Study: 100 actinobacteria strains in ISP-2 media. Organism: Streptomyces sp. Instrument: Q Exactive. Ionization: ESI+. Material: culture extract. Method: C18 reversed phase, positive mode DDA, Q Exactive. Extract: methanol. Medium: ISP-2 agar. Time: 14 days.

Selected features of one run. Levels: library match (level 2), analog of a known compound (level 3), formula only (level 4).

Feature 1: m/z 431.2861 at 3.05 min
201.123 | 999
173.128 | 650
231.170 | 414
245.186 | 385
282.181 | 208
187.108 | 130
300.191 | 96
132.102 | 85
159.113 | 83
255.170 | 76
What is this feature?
C20H39N4O6+; most likely C20H38N4O6 as [M+H]+. No structure assigned. Estimated probability 0.94.
Assigned peaks: 132.102: C6H14NO2+ | 159.113: C7H15N2O2+ | 173.128: C8H17N2O2+ | 187.108: C8H15N2O3+ | 201.123: C9H17N2O3+ | 231.170: C11H23N2O3+ | 245.186: C12H25N2O3+ | 255.170: C13H23N2O3+ | 282.181: C14H24N3O3+ | 300.191: C14H26N3O4+
Ranked candidates for C20H38N4O6 [M+H]+: CC(C)CC(NC(=O)C(NC(=O)C(NC(=O)C(N)C(C)O)C(C)C)C(C)C)C(=O)O (in silico): 8% | CCC(C)C(NC(=O)C(NC(=O)C(NC(=O)C(N)C(C)O)C(C)C)C(C)C)C(=O)O (in silico): 6% | other: 86%

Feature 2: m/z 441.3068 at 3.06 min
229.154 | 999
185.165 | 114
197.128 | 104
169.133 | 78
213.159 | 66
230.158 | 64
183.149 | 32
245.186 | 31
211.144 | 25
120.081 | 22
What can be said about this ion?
Level 3: related to the [M+H]+ ion of diprotin A, CCC(C)C(N)C(=O)N1CCCC1C(=O)NC(C(=O)O)C(C)CC, with +C5H9NO (+99.0684 Da). (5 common, 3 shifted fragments) Ion C22H41N4O5+, neutral C22H40N4O5. The scaffold is a hypothesis.
Assigned peaks: 169.133: C9H17N2O+ | 183.149: C10H19N2O+ | 185.165: C10H21N2O+ | 197.128: C10H17N2O2+ | 211.144: C11H19N2O2+ | 229.154: C11H21N2O3+

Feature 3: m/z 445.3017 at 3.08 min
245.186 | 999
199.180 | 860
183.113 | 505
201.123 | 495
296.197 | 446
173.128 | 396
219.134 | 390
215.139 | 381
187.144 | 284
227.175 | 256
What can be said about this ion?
C21H41N4O6+; most likely C21H40N4O6 as [M+H]+. No structure assigned. Estimated probability 1.00.
Assigned peaks: 173.128: C8H17N2O2+ | 183.113: C9H15N2O2+ | 187.144: C9H19N2O2+ | 199.180: C11H23N2O+ | 201.123: C9H17N2O3+ | 215.139: C10H19N2O3+ | 219.134: C9H19N2O4+ | 227.175: C12H23N2O2+ | 245.186: C12H25N2O3+ | 296.197: C15H26N3O3+

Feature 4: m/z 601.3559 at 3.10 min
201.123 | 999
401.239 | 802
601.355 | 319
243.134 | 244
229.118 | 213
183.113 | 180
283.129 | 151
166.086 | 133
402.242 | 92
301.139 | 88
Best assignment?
Formula C27H48N6O9, ion [M+H]+. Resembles deferrioxamine E (O=C1CCC(=O)N(O)CCCCCNC(=O)CCC(=O)N(O)CCCCCNC(=O)CCC(=O)N(O)CCCCCN1) but not peak for peak; possibly an isomer. Compound class: Phenylpropanoids and polyketides > Macrolactams.
Assigned peaks: 166.086: C9H12NO2+ | 183.113: C9H15N2O2+ | 201.123: C9H17N2O3+ | 401.239: C18H33N4O6+ | 601.355: precursor

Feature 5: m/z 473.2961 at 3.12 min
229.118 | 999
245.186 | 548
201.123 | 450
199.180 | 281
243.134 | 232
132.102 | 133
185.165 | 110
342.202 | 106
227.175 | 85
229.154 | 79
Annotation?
C22H41N4O7+; most likely C22H40N4O7 as [M+H]+. No structure assigned. Estimated probability 0.91.
Assigned peaks: 132.102: C6H14NO2+ | 185.165: C10H21N2O+ | 199.180: C11H23N2O+ | 201.123: C9H17N2O3+ | 227.175: C12H23N2O2+ | 229.118: C10H17N2O4+ | 229.154: C11H21N2O3+ | 243.134: C11H19N2O4+ | 245.186: C12H25N2O3+ | 342.202: C16H28N3O5+

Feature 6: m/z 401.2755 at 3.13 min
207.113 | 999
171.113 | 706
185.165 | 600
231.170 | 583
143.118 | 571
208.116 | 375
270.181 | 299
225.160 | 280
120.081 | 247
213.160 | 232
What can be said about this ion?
C19H37N4O5+; most likely C19H36N4O5 as [M+H]+. No structure assigned. Estimated probability 0.95.
Assigned peaks: 120.081: C8H10N+ | 143.118: C7H15N2O+ | 171.113: C8H15N2O2+ | 185.165: C10H21N2O+ | 207.113: C11H15N2O2+ | 213.160: C11H21N2O2+ | 225.160: C12H21N2O2+ | 231.170: C11H23N2O3+ | 270.181: C13H24N3O3+

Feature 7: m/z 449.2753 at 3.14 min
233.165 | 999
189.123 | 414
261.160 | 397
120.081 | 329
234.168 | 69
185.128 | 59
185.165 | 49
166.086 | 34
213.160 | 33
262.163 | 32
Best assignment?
C23H37N4O5+; most likely C23H36N4O5 as [M+H]+. No structure assigned. Estimated probability 1.00.
Assigned peaks: 120.081: C8H10N+ | 185.128: C9H17N2O2+ | 185.165: C10H21N2O+ | 189.123: C8H17N2O3+ | 233.165: C14H21N2O+ | 261.160: C15H21N2O2+

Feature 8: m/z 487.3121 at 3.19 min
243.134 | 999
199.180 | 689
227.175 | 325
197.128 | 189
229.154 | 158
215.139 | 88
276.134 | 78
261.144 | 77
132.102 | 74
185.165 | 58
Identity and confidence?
C23H43N4O7+; most likely C23H42N4O7 as [M+H]+. No structure assigned. Estimated probability 0.93.
Assigned peaks: 132.102: C6H14NO2+ | 185.165: C10H21N2O+ | 197.128: C10H17N2O2+ | 199.180: C11H23N2O+ | 215.139: C10H19N2O3+ | 227.175: C12H23N2O2+ | 229.154: C11H21N2O3+ | 243.134: C11H19N2O4+ | 261.144: C11H21N2O5+

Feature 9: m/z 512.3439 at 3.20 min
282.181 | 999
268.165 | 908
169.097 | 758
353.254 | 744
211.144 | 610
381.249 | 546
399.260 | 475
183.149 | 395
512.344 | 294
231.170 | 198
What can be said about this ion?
C25H46N5O6+; most likely C25H45N5O6 as [M+H]+. No structure assigned. Likely class: Polypeptides. Estimated probability 1.00.
Assigned peaks: 169.097: C8H13N2O2+ | 183.149: C10H19N2O+ | 211.144: C11H19N2O2+ | 231.170: C11H23N2O3+ | 268.165: C13H22N3O3+ | 282.181: C14H24N3O3+ | 353.254: C18H33N4O3+ | 381.249: C19H33N4O4+ | 399.260: C19H35N4O5+ | 512.344: precursor

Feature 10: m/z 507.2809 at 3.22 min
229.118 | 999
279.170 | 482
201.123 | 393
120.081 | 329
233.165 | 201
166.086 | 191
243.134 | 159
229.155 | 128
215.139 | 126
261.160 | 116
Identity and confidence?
C25H39N4O7+; most likely C25H38N4O7 as [M+H]+. No structure assigned. Likely class: Polypeptides. Estimated probability 1.00.
Assigned peaks: 120.081: C8H10N+ | 166.086: C9H12NO2+ | 201.123: C9H17N2O3+ | 215.139: C10H19N2O3+ | 229.118: C10H17N2O4+ | 229.155: C11H21N2O3+ | 233.165: C14H21N2O+ | 243.134: C11H19N2O4+ | 261.160: C15H21N2O2+ | 279.170: C15H23N2O3+

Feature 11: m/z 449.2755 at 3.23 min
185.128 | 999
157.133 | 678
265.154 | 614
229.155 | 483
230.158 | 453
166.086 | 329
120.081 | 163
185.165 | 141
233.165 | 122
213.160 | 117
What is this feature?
C23H37N4O5+; most likely C23H36N4O5 as [M+H]+. No structure assigned. Likely class: Polypeptides. Estimated probability 0.92.
Assigned peaks: 120.081: C8H10N+ | 157.133: C8H17N2O+ | 166.086: C9H12NO2+ | 185.128: C9H17N2O2+ | 185.165: C10H21N2O+ | 213.160: C11H21N2O2+ | 229.155: C11H21N2O3+ | 233.165: C14H21N2O+ | 265.154: C14H21N2O3+

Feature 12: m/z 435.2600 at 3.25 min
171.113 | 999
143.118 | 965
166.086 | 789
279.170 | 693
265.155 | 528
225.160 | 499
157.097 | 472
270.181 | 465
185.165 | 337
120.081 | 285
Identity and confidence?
C22H35N4O5+; most likely C22H34N4O5 as [M+H]+. No structure assigned. Likely class: Polypeptides. Estimated probability 0.99.
Assigned peaks: 120.081: C8H10N+ | 143.118: C7H15N2O+ | 157.097: C7H13N2O2+ | 166.086: C9H12NO2+ | 171.113: C8H15N2O2+ | 185.165: C10H21N2O+ | 225.160: C12H21N2O2+ | 265.155: C14H21N2O3+ | 270.181: C13H24N3O3+ | 279.170: C15H23N2O3+

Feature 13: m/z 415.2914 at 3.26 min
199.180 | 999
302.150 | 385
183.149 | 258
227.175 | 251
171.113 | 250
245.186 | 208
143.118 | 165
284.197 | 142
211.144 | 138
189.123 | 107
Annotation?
C20H39N4O5+; most likely C20H38N4O5 as [M+H]+. No structure assigned. Likely class: Polypeptides. Estimated probability 0.96.
Assigned peaks: 143.118: C7H15N2O+ | 171.113: C8H15N2O2+ | 183.149: C10H19N2O+ | 189.123: C8H17N2O3+ | 199.180: C11H23N2O+ | 211.144: C11H19N2O2+ | 227.175: C12H23N2O2+ | 245.186: C12H25N2O3+ | 284.197: C14H26N3O3+

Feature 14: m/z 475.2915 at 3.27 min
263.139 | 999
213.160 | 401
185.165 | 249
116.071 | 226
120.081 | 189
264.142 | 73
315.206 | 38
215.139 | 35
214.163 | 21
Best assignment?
C25H39N4O5+; most likely C25H38N4O5 as [M+H]+. No structure assigned. Likely class: Polypeptides. Estimated probability 0.98.
Assigned peaks: 116.071: C5H10NO2+ | 120.081: C8H10N+ | 185.165: C10H21N2O+ | 213.160: C11H21N2O2+ | 263.139: C14H19N2O3+
Ranked candidates for C25H38N4O5 [M+H]+: CC(C)CC(N)C(=O)NC(C(=O)NC(Cc1ccccc1)C(=O)N1CCCC1C(=O)O)C(C)C (in silico): 6% | CCC(C)C(N)C(=O)NC(C(=O)NC(Cc1ccccc1)C(=O)N1CCCC1C(=O)O)C(C)C (in silico): 4% | other: 90%

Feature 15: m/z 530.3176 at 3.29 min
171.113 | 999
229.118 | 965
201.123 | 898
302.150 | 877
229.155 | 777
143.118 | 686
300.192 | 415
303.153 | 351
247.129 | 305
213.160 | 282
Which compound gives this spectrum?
C24H44N5O8+; most likely C24H43N5O8 as [M+H]+. No structure assigned. Estimated probability 0.97.
Assigned peaks: 143.118: C7H15N2O+ | 171.113: C8H15N2O2+ | 201.123: C9H17N2O3+ | 213.160: C11H21N2O2+ | 229.118: C10H17N2O4+ | 229.155: C11H21N2O3+ | 247.129: C10H19N2O5+ | 300.192: C14H26N3O4+

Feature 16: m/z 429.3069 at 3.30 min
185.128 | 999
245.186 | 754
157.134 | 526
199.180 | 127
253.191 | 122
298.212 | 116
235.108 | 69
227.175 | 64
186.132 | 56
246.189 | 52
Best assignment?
C21H41N4O5+; most likely C21H40N4O5 as [M+H]+. No structure assigned. Likely class: Polypeptides. Estimated probability 0.98.
Assigned peaks: 157.134: C8H17N2O+ | 185.128: C9H17N2O2+ | 199.180: C11H23N2O+ | 227.175: C12H23N2O2+ | 235.108: C12H15N2O3+ | 245.186: C12H25N2O3+ | 253.191: C14H25N2O2+ | 298.212: C15H28N3O3+

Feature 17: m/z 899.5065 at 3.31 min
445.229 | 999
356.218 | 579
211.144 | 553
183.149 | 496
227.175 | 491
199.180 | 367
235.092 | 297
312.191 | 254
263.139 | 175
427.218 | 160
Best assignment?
Unknown.

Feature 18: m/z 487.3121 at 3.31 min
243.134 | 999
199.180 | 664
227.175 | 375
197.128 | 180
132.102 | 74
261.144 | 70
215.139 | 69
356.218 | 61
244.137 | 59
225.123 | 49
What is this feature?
C23H43N4O7+; most likely C23H42N4O7 as [M+H]+. No structure assigned. Estimated probability 0.95.
Assigned peaks: 132.102: C6H14NO2+ | 197.128: C10H17N2O2+ | 199.180: C11H23N2O+ | 215.139: C10H19N2O3+ | 225.123: C11H17N2O3+ | 227.175: C12H23N2O2+ | 243.134: C11H19N2O4+ | 261.144: C11H21N2O5+ | 356.218: C17H30N3O5+

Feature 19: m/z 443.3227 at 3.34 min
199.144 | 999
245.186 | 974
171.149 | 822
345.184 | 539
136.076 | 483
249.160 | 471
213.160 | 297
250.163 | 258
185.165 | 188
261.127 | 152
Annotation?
C22H43N4O5+; most likely C22H42N4O5 as [M+H]+. No structure assigned. Estimated probability 0.97.
Assigned peaks: 136.076: C8H10NO+ | 171.149: C9H19N2O+ | 185.165: C10H21N2O+ | 199.144: C10H19N2O2+ | 213.160: C11H21N2O2+ | 245.186: C12H25N2O3+

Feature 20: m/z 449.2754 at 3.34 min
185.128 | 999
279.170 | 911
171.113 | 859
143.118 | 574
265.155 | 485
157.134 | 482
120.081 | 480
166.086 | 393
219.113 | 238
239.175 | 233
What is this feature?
C23H37N4O5+; most likely C23H36N4O5 as [M+H]+. No structure assigned. Likely class: Polypeptides. Estimated probability 0.99.
Assigned peaks: 120.081: C8H10N+ | 143.118: C7H15N2O+ | 157.134: C8H17N2O+ | 166.086: C9H12NO2+ | 171.113: C8H15N2O2+ | 185.128: C9H17N2O2+ | 219.113: C12H15N2O2+ | 239.175: C13H23N2O2+ | 265.155: C14H21N2O3+ | 279.170: C15H23N2O3+

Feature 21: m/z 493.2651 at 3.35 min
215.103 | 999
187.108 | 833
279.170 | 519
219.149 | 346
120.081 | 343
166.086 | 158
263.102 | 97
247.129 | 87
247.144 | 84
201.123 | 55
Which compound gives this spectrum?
C24H37N4O7+; most likely C24H36N4O7 as [M+H]+. No structure assigned. Likely class: Polypeptides. Estimated probability 0.92.
Assigned peaks: 120.081: C8H10N+ | 166.086: C9H12NO2+ | 187.108: C8H15N2O3+ | 201.123: C9H17N2O3+ | 215.103: C9H15N2O4+ | 219.149: C13H19N2O+ | 247.129: C10H19N2O5+ | 247.144: C14H19N2O2+ | 263.102: C13H15N2O4+ | 279.170: C15H23N2O3+
Ranked candidates for C24H36N4O7 [M+H]+: CC(C)CC(NC(=O)C(Cc1ccccc1)NC(=O)C(NC(=O)C(N)CC(=O)O)C(C)C)C(=O)O (in silico): 7% | CCC(C)C(NC(=O)C(Cc1ccccc1)NC(=O)C(NC(=O)C(N)CC(=O)O)C(C)C)C(=O)O (in silico): 3% | other: 90%

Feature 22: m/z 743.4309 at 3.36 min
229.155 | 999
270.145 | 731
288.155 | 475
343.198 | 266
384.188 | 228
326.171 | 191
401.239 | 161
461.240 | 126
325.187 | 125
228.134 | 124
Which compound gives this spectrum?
Unknown.

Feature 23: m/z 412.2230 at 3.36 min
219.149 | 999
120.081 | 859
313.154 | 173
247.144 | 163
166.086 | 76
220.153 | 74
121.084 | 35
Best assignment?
C23H30N3O4+; most likely C23H29N3O4 as [M+H]+. No structure assigned. Estimated probability 0.99.
Assigned peaks: 120.081: C8H10N+ | 166.086: C9H12NO2+ | 219.149: C13H19N2O+ | 247.144: C14H19N2O2+ | 313.154: C18H21N2O3+ (C5H9NO lost)
Ranked candidates for C23H29N3O4 [M+H]+: Val-Phe-Phe, CC(C)C(N)C(=O)NC(Cc1ccccc1)C(=O)NC(Cc1ccccc1)C(=O)O: 22% | Phe-Val-Phe, CC(C)C(NC(=O)C(N)Cc1ccccc1)C(=O)NC(Cc1ccccc1)C(=O)O: 7% | other: 71%

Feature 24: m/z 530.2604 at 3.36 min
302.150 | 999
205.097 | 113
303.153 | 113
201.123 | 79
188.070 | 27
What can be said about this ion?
C26H36N5O7+; most likely C26H35N5O7 as [M+H]+. No structure assigned. Estimated probability 1.00.
Assigned peaks: 201.123: C9H17N2O3+ | 205.097: C11H13N2O2+ | 302.150: C16H20N3O3+
Ranked candidates for C26H35N5O7 [M+H]+: CCC(C)C(NC(=O)C(N)CC(=O)O)C(=O)N1CCCC1C(=O)NC(Cc1c[nH]c2ccccc12)C(=O)O (in silico): 6% | CC(C)CC(NC(=O)C(N)CC(=O)O)C(=O)N1CCCC1C(=O)NC(Cc1c[nH]c2ccccc12)C(=O)O (in silico): 5% | other: 89%

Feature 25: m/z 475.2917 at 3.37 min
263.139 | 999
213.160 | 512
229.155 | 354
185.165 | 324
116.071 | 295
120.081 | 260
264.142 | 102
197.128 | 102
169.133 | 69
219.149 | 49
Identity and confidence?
C25H39N4O5+; most likely C25H38N4O5 as [M+H]+. No structure assigned. Likely class: Polypeptides. Estimated probability 0.97.
Assigned peaks: 116.071: C5H10NO2+ | 120.081: C8H10N+ | 169.133: C9H17N2O+ | 185.165: C10H21N2O+ | 197.128: C10H17N2O2+ | 213.160: C11H21N2O2+ | 219.149: C13H19N2O+ | 229.155: C11H21N2O3+ | 263.139: C14H19N2O3+
Ranked candidates for C25H38N4O5 [M+H]+: CC(C)CC(N)C(=O)NC(C(=O)NC(Cc1ccccc1)C(=O)N1CCCC1C(=O)O)C(C)C (in silico): 6% | CCC(C)C(N)C(=O)NC(C(=O)NC(Cc1ccccc1)C(=O)N1CCCC1C(=O)O)C(C)C (in silico): 4% | other: 90%

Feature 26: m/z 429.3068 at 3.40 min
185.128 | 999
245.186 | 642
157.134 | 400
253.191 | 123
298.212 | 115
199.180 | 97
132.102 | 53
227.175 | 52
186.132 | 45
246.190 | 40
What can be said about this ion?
C21H41N4O5+; most likely C21H40N4O5 as [M+H]+. No structure assigned. Likely class: Polypeptides. Estimated probability 0.98.
Assigned peaks: 132.102: C6H14NO2+ | 157.134: C8H17N2O+ | 185.128: C9H17N2O2+ | 199.180: C11H23N2O+ | 227.175: C12H23N2O2+ | 245.186: C12H25N2O3+ | 253.191: C14H25N2O2+ | 298.212: C15H28N3O3+

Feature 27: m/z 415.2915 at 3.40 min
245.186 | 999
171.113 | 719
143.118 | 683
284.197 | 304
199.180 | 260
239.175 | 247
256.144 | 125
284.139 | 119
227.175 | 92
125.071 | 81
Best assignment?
C20H39N4O5+; most likely C20H38N4O5 as [M+H]+. No structure assigned. Estimated probability 1.00.
Assigned peaks: 125.071: C6H9N2O+ | 143.118: C7H15N2O+ | 171.113: C8H15N2O2+ | 199.180: C11H23N2O+ | 227.175: C12H23N2O2+ | 239.175: C13H23N2O2+ | 245.186: C12H25N2O3+ | 284.197: C14H26N3O3+

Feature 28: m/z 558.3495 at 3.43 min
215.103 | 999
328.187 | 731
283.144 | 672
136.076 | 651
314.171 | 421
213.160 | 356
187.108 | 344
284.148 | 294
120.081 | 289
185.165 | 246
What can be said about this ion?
C26H48N5O8+; most likely C26H47N5O8 as [M+H]+. No structure assigned. Estimated probability 0.97.
Assigned peaks: 120.081: C8H10N+ | 136.076: C8H10NO+ | 185.165: C10H21N2O+ | 187.108: C8H15N2O3+ | 213.160: C11H21N2O2+ | 215.103: C9H15N2O4+ | 283.144: C17H19N2O2+ | 314.171: C14H24N3O5+ | 328.187: C15H26N3O5+

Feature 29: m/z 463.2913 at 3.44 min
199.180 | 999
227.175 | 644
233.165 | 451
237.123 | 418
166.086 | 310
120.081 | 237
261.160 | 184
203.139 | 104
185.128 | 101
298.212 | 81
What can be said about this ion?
C24H39N4O5+; most likely C24H38N4O5 as [M+H]+. No structure assigned. Likely class: Polypeptides. Estimated probability 1.00.
Assigned peaks: 120.081: C8H10N+ | 166.086: C9H12NO2+ | 185.128: C9H17N2O2+ | 199.180: C11H23N2O+ | 203.139: C9H19N2O3+ | 227.175: C12H23N2O2+ | 233.165: C14H21N2O+ | 237.123: C12H17N2O3+ | 261.160: C15H21N2O2+ | 298.212: C15H28N3O3+
Ranked candidates for C24H38N4O5 [M+H]+: CC(C)CC(N)C(=O)NC(CC(C)C)C(=O)NC(C)C(=O)NC(Cc1ccccc1)C(=O)O: 10% | other: 90%

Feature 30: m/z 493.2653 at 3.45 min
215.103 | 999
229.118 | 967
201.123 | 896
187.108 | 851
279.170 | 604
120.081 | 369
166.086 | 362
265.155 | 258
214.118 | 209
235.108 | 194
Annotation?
C24H37N4O7+; most likely C24H36N4O7 as [M+H]+. No structure assigned. Likely class: Polypeptides. Estimated probability 0.94.
Assigned peaks: 120.081: C8H10N+ | 166.086: C9H12NO2+ | 187.108: C8H15N2O3+ | 201.123: C9H17N2O3+ | 214.118: C9H16N3O3+ | 215.103: C9H15N2O4+ | 229.118: C10H17N2O4+ | 235.108: C12H15N2O3+ | 265.155: C14H21N2O3+ | 279.170: C15H23N2O3+

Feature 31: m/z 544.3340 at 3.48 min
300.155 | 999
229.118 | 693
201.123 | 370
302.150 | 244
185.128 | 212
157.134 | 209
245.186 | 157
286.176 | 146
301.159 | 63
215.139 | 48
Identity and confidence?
C25H46N5O8+; most likely C25H45N5O8 as [M+H]+. No structure assigned. Estimated probability 0.95.
Assigned peaks: 157.134: C8H17N2O+ | 185.128: C9H17N2O2+ | 201.123: C9H17N2O3+ | 215.139: C10H19N2O3+ | 229.118: C10H17N2O4+ | 245.186: C12H25N2O3+ | 286.176: C13H24N3O4+ | 300.155: C13H22N3O5+

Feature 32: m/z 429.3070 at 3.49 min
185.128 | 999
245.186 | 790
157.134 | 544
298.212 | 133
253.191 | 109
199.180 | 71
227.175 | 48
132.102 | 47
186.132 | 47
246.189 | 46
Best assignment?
C21H41N4O5+; most likely C21H40N4O5 as [M+H]+. No structure assigned. Likely class: Polypeptides. Estimated probability 0.98.
Assigned peaks: 132.102: C6H14NO2+ | 157.134: C8H17N2O+ | 185.128: C9H17N2O2+ | 199.180: C11H23N2O+ | 227.175: C12H23N2O2+ | 245.186: C12H25N2O3+ | 253.191: C14H25N2O2+ | 298.212: C15H28N3O3+

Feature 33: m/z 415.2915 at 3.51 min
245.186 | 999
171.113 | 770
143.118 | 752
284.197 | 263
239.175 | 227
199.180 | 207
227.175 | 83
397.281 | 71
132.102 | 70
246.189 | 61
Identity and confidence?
C20H39N4O5+; most likely C20H38N4O5 as [M+H]+. No structure assigned. Estimated probability 1.00.
Assigned peaks: 132.102: C6H14NO2+ | 143.118: C7H15N2O+ | 171.113: C8H15N2O2+ | 199.180: C11H23N2O+ | 227.175: C12H23N2O2+ | 239.175: C13H23N2O2+ | 245.186: C12H25N2O3+ | 284.197: C14H26N3O3+ | 397.281: C20H37N4O4+ (H2O lost)

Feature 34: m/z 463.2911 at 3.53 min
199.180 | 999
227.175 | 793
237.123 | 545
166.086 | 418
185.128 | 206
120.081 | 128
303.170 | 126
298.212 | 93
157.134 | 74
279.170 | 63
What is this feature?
C24H39N4O5+; most likely C24H38N4O5 as [M+H]+. No structure assigned. Likely class: Polypeptides. Estimated probability 0.99.
Assigned peaks: 120.081: C8H10N+ | 157.134: C8H17N2O+ | 166.086: C9H12NO2+ | 185.128: C9H17N2O2+ | 199.180: C11H23N2O+ | 227.175: C12H23N2O2+ | 237.123: C12H17N2O3+ | 279.170: C15H23N2O3+ | 298.212: C15H28N3O3+ | 303.170: C17H23N2O3+
Ranked candidates for C24H38N4O5 [M+H]+: CC(C)CC(N)C(=O)NC(CC(C)C)C(=O)NC(C)C(=O)NC(Cc1ccccc1)C(=O)O: 10% | other: 90%

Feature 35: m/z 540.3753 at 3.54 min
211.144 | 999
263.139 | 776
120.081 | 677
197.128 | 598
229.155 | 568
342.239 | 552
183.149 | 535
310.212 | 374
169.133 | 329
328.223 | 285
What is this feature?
C27H50N5O6+; most likely C27H49N5O6 as [M+H]+. No structure assigned. Estimated probability 0.96.
Assigned peaks: 120.081: C8H10N+ | 169.133: C9H17N2O+ | 183.149: C10H19N2O+ | 197.128: C10H17N2O2+ | 211.144: C11H19N2O2+ | 229.155: C11H21N2O3+ | 263.139: C14H19N2O3+ | 310.212: C16H28N3O3+ | 328.223: C16H30N3O4+ | 342.239: C17H32N3O4+

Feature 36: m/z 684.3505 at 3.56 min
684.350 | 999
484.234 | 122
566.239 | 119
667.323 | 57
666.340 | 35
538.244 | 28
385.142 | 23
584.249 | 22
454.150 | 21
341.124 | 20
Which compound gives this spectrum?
Level 4: C34H46FN7O7 | [M+H]+.
Assigned peaks: 566.239: C29H33FN5O6+ | 584.249: C29H35FN5O7+ | 666.340: C34H45FN7O6+ (H2O lost) | 667.323: C34H44FN6O7+ (NH3 lost) | 684.350: precursor

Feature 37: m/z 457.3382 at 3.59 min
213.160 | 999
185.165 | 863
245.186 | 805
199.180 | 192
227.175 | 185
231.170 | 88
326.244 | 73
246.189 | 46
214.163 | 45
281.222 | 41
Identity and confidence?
C23H45N4O5+; most likely C23H44N4O5 as [M+H]+. No structure assigned. Estimated probability 0.99.
Assigned peaks: 185.165: C10H21N2O+ | 199.180: C11H23N2O+ | 213.160: C11H21N2O2+ | 227.175: C12H23N2O2+ | 231.170: C11H23N2O3+ | 245.186: C12H25N2O3+ | 281.222: C16H29N2O2+ | 326.244: C17H32N3O3+

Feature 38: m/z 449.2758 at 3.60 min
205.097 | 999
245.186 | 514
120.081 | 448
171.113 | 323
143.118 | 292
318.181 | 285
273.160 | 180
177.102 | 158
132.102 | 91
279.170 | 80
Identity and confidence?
C23H37N4O5+; most likely C23H36N4O5 as [M+H]+. No structure assigned. Likely class: Polypeptides. Estimated probability 1.00.
Assigned peaks: 120.081: C8H10N+ | 132.102: C6H14NO2+ | 143.118: C7H15N2O+ | 171.113: C8H15N2O2+ | 177.102: C10H13N2O+ | 205.097: C11H13N2O2+ | 245.186: C12H25N2O3+ | 273.160: C16H21N2O2+ | 279.170: C15H23N2O3+ | 318.181: C17H24N3O3+
